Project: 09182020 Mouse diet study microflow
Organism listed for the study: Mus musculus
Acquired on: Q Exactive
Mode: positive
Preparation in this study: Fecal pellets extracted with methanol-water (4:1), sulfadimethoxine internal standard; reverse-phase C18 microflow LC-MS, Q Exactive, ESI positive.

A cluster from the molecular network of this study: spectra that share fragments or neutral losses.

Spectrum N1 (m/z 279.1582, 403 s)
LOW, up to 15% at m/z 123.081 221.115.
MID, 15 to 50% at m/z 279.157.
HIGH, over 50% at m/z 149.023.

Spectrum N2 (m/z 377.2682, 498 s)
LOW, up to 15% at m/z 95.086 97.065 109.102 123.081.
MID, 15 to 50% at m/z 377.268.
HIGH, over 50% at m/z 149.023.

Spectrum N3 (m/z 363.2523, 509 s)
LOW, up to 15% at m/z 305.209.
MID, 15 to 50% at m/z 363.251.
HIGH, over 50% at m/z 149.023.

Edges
N3 vs N1: delta m/z 84.094, +C6H12
N2 vs N1: delta m/z 98.110, +C7H14

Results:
N1: [M+H]+ of C16H22O4. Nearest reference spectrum Dibutyl phthalate, CCCCOC(=O)c1ccccc1C(=O)OCCCC; the fit is partial, so an isomer is as likely.
N3: C22H35O4+; most likely C22H34O4 as [M+H]+. No structure assigned. Class: Benzene and substituted derivatives.
N2: Tentative composition C23H37O4+.
